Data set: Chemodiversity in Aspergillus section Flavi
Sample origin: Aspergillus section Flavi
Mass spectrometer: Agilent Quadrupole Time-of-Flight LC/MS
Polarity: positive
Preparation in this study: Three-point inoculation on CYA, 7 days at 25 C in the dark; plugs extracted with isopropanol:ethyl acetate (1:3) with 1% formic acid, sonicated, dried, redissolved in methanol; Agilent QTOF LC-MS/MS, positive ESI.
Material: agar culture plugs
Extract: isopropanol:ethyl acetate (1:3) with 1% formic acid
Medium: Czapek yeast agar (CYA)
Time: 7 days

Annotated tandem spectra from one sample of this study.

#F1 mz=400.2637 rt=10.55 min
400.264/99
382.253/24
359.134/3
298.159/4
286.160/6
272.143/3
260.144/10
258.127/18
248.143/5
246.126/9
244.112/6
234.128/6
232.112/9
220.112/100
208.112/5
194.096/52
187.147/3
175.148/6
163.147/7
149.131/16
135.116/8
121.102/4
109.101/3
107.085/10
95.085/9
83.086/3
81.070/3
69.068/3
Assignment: Composition C28H34NO+; not identified further.
Peak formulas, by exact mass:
  400.264 C28H34NO+ precursor
  382.253 C28H32N+ (H2O lost)
  298.159 C22H20N+ (C6H14O lost)
  260.144 C19H18N+ (C9H16O lost)
  258.127 C19H16N+ (C9H18O lost)
  248.143 C18H18N+ (C10H16O lost)
  246.126 C18H16N+ (C10H18O lost)
  244.112 C18H14N+ (C10H20O lost)
  234.128 C17H16N+ (C11H18O lost)
  232.112 C17H14N+ (C11H20O lost)
  220.112 C16H14N+ (C12H20O lost)
  208.112 C15H14N+ (C13H20O lost)
  194.096 C14H12N+
  175.148 C13H19+
  163.147 C12H19+
  149.131 C11H17+
  135.116 C10H15+
  121.102 C9H13+
  107.085 C8H11+
  95.085 C7H11+

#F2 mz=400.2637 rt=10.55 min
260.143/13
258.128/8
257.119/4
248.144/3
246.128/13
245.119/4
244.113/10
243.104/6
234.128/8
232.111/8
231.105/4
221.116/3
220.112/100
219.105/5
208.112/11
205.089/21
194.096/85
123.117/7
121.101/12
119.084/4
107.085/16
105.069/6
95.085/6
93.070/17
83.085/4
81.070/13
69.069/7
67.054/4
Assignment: Best ion formula, uncertain: C28H34NO+.
Peak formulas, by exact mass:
  260.143 C19H18N+ (C9H16O lost)
  258.128 C19H16N+ (C9H18O lost)
  246.128 C18H16N+ (C10H18O lost)
  244.113 C18H14N+ (C10H20O lost)
  234.128 C17H16N+ (C11H18O lost)
  232.111 C17H14N+ (C11H20O lost)
  220.112 C16H14N+ (C12H20O lost)
  208.112 C15H14N+ (C13H20O lost)
  205.089 C15H11N+•
  194.096 C14H12N+
  123.117 C9H15+
  121.101 C9H13+
  119.084 C9H11+
  107.085 C8H11+
  105.069 C8H9+
  95.085 C7H11+
  93.070 C7H9+
  81.070 C6H9+
  69.069 C5H9+

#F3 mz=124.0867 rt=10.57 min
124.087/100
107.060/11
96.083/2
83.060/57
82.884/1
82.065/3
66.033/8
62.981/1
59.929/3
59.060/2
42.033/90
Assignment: Composition C6H10N3+; not identified further.
Peak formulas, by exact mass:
  124.087 C6H10N3+ precursor
  107.060 C6H7N2+ (NH3 lost)
  83.060 C4H7N2+ (C2H3N lost)
  66.033 C4H4N+ (C2H6N2 lost)
  42.033 C2H4N+ (C4H6N2 lost)

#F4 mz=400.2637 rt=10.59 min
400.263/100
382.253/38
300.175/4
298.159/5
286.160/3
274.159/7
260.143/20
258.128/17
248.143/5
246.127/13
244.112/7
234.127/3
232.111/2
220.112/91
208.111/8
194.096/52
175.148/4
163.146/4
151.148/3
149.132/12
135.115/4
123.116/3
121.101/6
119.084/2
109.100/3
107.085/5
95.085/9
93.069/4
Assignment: Composition C28H34NO+; not identified further.
Peak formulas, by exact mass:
  400.263 C28H34NO+ precursor
  382.253 C28H32N+ (H2O lost)
  298.159 C22H20N+ (C6H14O lost)
  274.159 C20H20N+ (C8H14O lost)
  260.143 C19H18N+ (C9H16O lost)
  258.128 C19H16N+ (C9H18O lost)
  248.143 C18H18N+ (C10H16O lost)
  246.127 C18H16N+ (C10H18O lost)
  244.112 C18H14N+ (C10H20O lost)
  220.112 C16H14N+ (C12H20O lost)
  208.111 C15H14N+ (C13H20O lost)
  194.096 C14H12N+
  175.148 C13H19+
  149.132 C11H17+
  121.101 C9H13+
  107.085 C8H11+
  95.085 C7H11+
  93.069 C7H9+

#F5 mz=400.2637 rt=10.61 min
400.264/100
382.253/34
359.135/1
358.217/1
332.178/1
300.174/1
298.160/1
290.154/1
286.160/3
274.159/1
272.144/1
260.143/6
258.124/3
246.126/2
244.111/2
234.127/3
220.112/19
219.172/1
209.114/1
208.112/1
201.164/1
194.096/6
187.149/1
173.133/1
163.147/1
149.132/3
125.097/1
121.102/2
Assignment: Composition C28H34NO+; not identified further.
Peak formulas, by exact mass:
  400.264 C28H34NO+ precursor
  382.253 C28H32N+ (H2O lost)
  260.143 C19H18N+ (C9H16O lost)
  246.126 C18H16N+ (C10H18O lost)
  244.111 C18H14N+ (C10H20O lost)
  234.127 C17H16N+ (C11H18O lost)
  220.112 C16H14N+ (C12H20O lost)
  194.096 C14H12N+
  149.132 C11H17+

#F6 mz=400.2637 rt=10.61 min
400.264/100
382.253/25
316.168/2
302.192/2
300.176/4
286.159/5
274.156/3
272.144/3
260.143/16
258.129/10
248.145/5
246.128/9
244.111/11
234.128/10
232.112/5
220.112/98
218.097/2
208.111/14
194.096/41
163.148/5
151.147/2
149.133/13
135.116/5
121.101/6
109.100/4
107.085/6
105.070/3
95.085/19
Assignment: Composition C28H34NO+; not identified further.
Peak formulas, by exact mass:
  400.264 C28H34NO+ precursor
  382.253 C28H32N+ (H2O lost)
  286.159 C21H20N+ (C7H14O lost)
  260.143 C19H18N+ (C9H16O lost)
  246.128 C18H16N+ (C10H18O lost)
  244.111 C18H14N+ (C10H20O lost)
  234.128 C17H16N+ (C11H18O lost)
  232.112 C17H14N+ (C11H20O lost)
  220.112 C16H14N+ (C12H20O lost)
  208.111 C15H14N+ (C13H20O lost)
  194.096 C14H12N+
  163.148 C12H19+
  149.133 C11H17+
  121.101 C9H13+
  109.100 C8H13+
  107.085 C8H11+
  95.085 C7H11+

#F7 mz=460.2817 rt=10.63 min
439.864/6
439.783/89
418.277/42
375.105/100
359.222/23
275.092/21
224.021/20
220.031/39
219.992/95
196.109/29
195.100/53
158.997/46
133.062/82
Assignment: Not annotated.

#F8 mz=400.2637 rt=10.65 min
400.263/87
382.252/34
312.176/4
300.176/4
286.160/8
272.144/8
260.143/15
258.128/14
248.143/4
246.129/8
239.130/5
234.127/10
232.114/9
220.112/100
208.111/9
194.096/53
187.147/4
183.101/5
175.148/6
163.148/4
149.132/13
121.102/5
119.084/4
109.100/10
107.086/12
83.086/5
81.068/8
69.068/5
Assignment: Likely formula C28H33NO ([M+H]+, ion C28H34NO+).
Peak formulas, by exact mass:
  400.263 C28H34NO+ precursor
  382.252 C28H32N+ (H2O lost)
  272.144 C20H18N+ (C8H16O lost)
  260.143 C19H18N+ (C9H16O lost)
  258.128 C19H16N+ (C9H18O lost)
  234.127 C17H16N+ (C11H18O lost)
  220.112 C16H14N+ (C12H20O lost)
  208.111 C15H14N+ (C13H20O lost)
  194.096 C14H12N+
  187.147 C14H19+
  175.148 C13H19+
  149.132 C11H17+
  121.102 C9H13+
  109.100 C8H13+
  107.086 C8H11+
  83.086 C6H11+

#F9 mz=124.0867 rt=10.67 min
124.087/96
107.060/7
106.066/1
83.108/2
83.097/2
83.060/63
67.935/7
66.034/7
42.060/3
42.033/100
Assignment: Composition C6H10N3+; not identified further.
Peak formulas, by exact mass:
  124.087 C6H10N3+ precursor
  107.060 C6H7N2+ (NH3 lost)
  83.060 C4H7N2+ (C2H3N lost)
  66.034 C4H4N+ (C2H6N2 lost)
  42.033 C2H4N+ (C4H6N2 lost)

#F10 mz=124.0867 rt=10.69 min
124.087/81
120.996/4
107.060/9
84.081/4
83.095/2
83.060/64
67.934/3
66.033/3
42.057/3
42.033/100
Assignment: Composition C6H10N3+; not identified further.
Peak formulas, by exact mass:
  124.087 C6H10N3+ precursor
  107.060 C6H7N2+ (NH3 lost)
  83.060 C4H7N2+ (C2H3N lost)
  42.033 C2H4N+ (C4H6N2 lost)

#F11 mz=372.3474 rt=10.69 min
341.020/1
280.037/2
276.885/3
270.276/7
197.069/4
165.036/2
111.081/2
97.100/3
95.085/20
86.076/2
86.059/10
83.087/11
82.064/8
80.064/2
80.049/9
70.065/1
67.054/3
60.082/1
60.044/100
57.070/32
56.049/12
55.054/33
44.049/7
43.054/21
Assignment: Likely formula C22H45NO3 ([M+H]+, ion C22H46NO3+).
Peak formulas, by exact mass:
  95.085 C7H11+
  82.064 C5H8N+
  80.049 C5H6N+
  60.044 C2H6NO+
  57.070 C4H9+
  56.049 C3H6N+
  55.054 C4H7+
  44.049 C2H6N+
  43.054 C3H7+

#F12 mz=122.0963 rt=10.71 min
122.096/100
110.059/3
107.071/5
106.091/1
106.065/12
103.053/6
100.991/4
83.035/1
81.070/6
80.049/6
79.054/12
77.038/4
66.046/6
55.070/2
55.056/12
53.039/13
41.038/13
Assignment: Composition C8H12N+; not identified further.
Peak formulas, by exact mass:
  122.096 C8H12N+ precursor
  106.065 C7H8N+ (CH4 lost)
  81.070 C6H9+ (C2H3N lost)
  80.049 C5H6N+ (C3H6 lost)
  79.054 C6H7+ (C2H5N lost)
  77.038 C6H5+ (C2H7N lost)
  53.039 C4H5+ (C4H7N lost)
  41.038 C3H5+ (C5H7N lost)
